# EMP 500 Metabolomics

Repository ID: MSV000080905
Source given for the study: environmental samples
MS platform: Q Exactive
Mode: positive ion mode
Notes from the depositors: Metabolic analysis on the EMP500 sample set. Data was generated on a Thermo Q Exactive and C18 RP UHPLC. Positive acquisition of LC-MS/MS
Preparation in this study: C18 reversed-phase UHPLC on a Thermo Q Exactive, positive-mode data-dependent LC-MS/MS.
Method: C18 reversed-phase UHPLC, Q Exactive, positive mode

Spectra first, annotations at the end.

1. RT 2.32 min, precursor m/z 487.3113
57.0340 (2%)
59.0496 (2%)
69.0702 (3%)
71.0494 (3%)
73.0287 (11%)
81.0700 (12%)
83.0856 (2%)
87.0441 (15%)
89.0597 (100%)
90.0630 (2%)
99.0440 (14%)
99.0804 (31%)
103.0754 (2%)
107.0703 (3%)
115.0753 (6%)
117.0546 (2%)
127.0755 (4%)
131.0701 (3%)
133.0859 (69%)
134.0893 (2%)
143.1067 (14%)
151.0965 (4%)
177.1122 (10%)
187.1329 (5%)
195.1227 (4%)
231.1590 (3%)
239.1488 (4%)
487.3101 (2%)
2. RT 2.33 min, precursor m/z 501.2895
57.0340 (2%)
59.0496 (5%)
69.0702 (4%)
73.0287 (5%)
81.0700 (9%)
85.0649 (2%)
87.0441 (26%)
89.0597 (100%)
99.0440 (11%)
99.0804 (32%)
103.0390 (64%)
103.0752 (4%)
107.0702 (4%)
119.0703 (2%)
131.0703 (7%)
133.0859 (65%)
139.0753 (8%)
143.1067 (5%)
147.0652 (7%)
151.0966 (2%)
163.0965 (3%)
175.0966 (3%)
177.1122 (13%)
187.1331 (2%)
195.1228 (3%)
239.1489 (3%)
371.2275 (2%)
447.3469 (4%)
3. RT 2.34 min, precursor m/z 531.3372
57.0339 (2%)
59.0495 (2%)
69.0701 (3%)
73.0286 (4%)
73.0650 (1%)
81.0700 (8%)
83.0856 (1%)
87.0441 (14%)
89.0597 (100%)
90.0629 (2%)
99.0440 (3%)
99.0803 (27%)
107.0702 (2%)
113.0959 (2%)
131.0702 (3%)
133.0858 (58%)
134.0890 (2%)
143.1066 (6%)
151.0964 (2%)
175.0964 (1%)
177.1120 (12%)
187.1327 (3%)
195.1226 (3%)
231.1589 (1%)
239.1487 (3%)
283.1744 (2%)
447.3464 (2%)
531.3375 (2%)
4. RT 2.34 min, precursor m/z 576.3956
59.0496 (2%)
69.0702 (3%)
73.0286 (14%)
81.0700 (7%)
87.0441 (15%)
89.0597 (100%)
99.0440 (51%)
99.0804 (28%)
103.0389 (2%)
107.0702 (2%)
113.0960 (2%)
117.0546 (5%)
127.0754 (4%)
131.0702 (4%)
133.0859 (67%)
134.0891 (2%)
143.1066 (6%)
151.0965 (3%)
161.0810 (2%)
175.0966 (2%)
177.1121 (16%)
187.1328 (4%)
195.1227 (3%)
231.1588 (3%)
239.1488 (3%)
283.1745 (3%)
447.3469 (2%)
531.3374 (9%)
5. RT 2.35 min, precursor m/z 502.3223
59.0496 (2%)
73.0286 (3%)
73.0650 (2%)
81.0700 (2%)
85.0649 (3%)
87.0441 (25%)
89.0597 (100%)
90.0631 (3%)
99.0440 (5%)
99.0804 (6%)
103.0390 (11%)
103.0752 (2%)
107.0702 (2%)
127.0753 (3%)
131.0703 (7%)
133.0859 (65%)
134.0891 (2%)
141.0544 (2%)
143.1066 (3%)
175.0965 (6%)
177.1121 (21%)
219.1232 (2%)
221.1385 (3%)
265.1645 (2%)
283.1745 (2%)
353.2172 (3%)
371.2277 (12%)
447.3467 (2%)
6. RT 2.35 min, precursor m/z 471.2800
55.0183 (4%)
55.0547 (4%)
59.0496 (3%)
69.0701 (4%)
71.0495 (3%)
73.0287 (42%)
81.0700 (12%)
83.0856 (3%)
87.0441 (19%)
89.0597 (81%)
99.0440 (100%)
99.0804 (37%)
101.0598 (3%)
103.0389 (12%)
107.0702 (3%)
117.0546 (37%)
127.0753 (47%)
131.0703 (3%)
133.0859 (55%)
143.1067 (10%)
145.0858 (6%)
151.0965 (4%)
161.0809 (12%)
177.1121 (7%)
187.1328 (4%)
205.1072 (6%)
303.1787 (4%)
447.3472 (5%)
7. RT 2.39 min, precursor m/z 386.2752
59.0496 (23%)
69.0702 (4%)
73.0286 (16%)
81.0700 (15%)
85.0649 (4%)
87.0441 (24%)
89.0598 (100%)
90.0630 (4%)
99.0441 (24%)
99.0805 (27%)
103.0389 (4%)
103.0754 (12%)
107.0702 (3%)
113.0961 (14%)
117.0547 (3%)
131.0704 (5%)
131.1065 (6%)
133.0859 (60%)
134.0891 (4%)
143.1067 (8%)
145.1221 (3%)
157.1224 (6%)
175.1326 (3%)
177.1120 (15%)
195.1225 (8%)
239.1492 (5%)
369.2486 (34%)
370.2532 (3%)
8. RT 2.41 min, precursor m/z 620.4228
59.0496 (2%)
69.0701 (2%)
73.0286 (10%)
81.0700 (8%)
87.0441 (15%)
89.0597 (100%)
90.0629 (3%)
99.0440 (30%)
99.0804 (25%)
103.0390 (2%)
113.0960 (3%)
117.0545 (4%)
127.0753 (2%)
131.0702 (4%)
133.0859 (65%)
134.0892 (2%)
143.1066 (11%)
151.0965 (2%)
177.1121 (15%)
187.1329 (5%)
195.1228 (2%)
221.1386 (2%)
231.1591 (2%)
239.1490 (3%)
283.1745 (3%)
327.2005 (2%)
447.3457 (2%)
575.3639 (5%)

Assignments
1 (487.3113): The ion is C22H47O11+.
Assigned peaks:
- 487.3101 = C22H47O11+ (precursor)
- 187.1329 = C10H19O3+
- 177.1122 = C8H17O4+
- 151.0965 = C6H15O4+
- 143.1067 = C8H15O2+
- 115.0753 = C6H11O2+
- 99.0804 = C6H11O+
- 99.0440 = C5H7O2+
- 89.0597 = C4H9O2+
- 87.0441 = C4H7O2+
- 81.0700 = C6H9+
- 73.0287 = C3H5O2+
2 (501.2895): C22H45O12+; most likely C22H44O12 as [M+H]+. No structure assigned.
Assigned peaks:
- 177.1122 = C8H17O4+
- 147.0652 = C6H11O4+
- 143.1067 = C8H15O2+
- 139.0753 = C8H11O2+
- 131.0703 = C6H11O3+
- 107.0702 = C4H11O3+
- 103.0390 = C4H7O3+
- 99.0804 = C6H11O+
- 99.0440 = C5H7O2+
- 89.0597 = C4H9O2+
- 87.0441 = C4H7O2+
- 81.0700 = C6H9+
- 73.0287 = C3H5O2+
- 59.0496 = C3H7O+
3 (531.3372): The ion is C24H51O12+. Class: Organooxygen compounds.
Assigned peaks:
- 531.3375 = C24H51O12+ (precursor)
- 177.1120 = C8H17O4+
- 143.1066 = C8H15O2+
- 99.0803 = C6H11O+
- 89.0597 = C4H9O2+
- 87.0441 = C4H7O2+
- 81.0700 = C6H9+
4 (576.3956): C26H58NO12+; most likely C26H54O12 as [M+NH4]+. No structure assigned. Estimated probability 0.83.
Assigned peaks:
- 531.3374 = C24H51O12+ loss of C2H7N
- 187.1328 = C10H19O3+
- 177.1121 = C8H17O4+
- 143.1066 = C8H15O2+
- 117.0546 = C5H9O3+
- 99.0804 = C6H11O+
- 99.0440 = C5H7O2+
- 89.0597 = C4H9O2+
- 87.0441 = C4H7O2+
- 81.0700 = C6H9+
- 73.0286 = C3H5O2+
Candidates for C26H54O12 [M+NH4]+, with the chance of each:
- CCCCOCCOCCOCCOCCOCCOCCOCCOCCOCCOCCOCCO, p=10%
- none of these, p=90%
5 (502.3223): The ion is C22H48NO11+.
Assigned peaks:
- 371.2277 = C16H35O9+
- 177.1121 = C8H17O4+
- 175.0965 = C8H15O4+
- 131.0703 = C6H11O3+
- 103.0390 = C4H7O3+
- 99.0804 = C6H11O+
- 99.0440 = C5H7O2+
- 89.0597 = C4H9O2+
- 87.0441 = C4H7O2+
Candidates, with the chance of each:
- NCCOCCOCCOCCOCCOCCOCCOCCOCCOCCOCCO as [M+H]+, p=14%
- C=COCCOCCOCCOCCOCCOCCOCCOCCOCCOCCO as [M+NH4]+, p=14%
- 1,4,7,10,13,16,19,22,25,28,31-undecaoxacyclotritriacontane, C1COCCOCCOCCOCCOCCOCCOCCOCCOCCOCCO1 as [M+NH4]+, p=6%
- CC(C)(C)OC(=O)COCCOCCOCCOCCOCCOCCOCCOCCO as [M+NH4]+, p=3%
- none of these, p=63%
6 (471.2800): C21H43O11+; most likely C21H42O11 as [M+H]+. No structure assigned.
Assigned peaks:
- 205.1072 = C9H17O5+
- 187.1328 = C10H19O3+
- 177.1121 = C8H17O4+
- 161.0809 = C7H13O4+
- 151.0965 = C6H15O4+
- 145.0858 = C7H13O3+
- 143.1067 = C8H15O2+
- 127.0753 = C7H11O2+
- 117.0546 = C5H9O3+
- 103.0389 = C4H7O3+
- 99.0804 = C6H11O+
- 99.0440 = C5H7O2+
- 89.0597 = C4H9O2+
- 87.0441 = C4H7O2+
- 81.0700 = C6H9+
- 73.0287 = C3H5O2+
- 55.0547 = C4H7+
- 55.0183 = C3H3O+
7 (386.2752): C17H40NO8+; most likely C17H36O8 as [M+NH4]+. No structure assigned. Estimated probability 0.90.
Assigned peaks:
- 369.2486 = C17H37O8+ loss of NH3
- 239.1492 = C10H23O6+
- 195.1225 = C8H19O5+
- 177.1120 = C8H17O4+
- 157.1224 = C9H17O2+
- 143.1067 = C8H15O2+
- 131.1065 = C7H15O2+
- 131.0704 = C6H11O3+
- 113.0961 = C7H13O+
- 103.0754 = C5H11O2+
- 103.0389 = C4H7O3+
- 99.0805 = C6H11O+
- 99.0441 = C5H7O2+
- 89.0598 = C4H9O2+
- 87.0441 = C4H7O2+
- 85.0649 = C5H9O+
- 81.0700 = C6H9+
- 73.0286 = C3H5O2+
- 59.0496 = C3H7O+
Candidates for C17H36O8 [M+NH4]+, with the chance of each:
- CC(CO)OCC(C)OCC(C)OCCOCCOCCOCCO (in silico), p=15%
- CCCOCCOCCOCCOCCOCCOCCOCCO, p=4%
- none of these, p=81%
8 (620.4228): C28H62NO13+; most likely C28H58O13 as [M+NH4]+. No structure assigned.
Assigned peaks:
- 575.3639 = C26H55O13+ loss of C2H7N
- 187.1329 = C10H19O3+
- 177.1121 = C8H17O4+
- 143.1066 = C8H15O2+
- 99.0804 = C6H11O+
- 99.0440 = C5H7O2+
- 89.0597 = C4H9O2+
- 87.0441 = C4H7O2+
- 81.0700 = C6H9+
- 73.0286 = C3H5O2+
Candidates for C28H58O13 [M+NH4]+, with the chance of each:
- CCCCOCCOCCOCCOCCOCCOCCOCCOCCOCCOCCOCCOCCO, p=10%
- OCCOCCOCCOCCOCCOCCCCOCCCCOCCOCCOCCOCCOCCO, p=4%
- none of these, p=86%
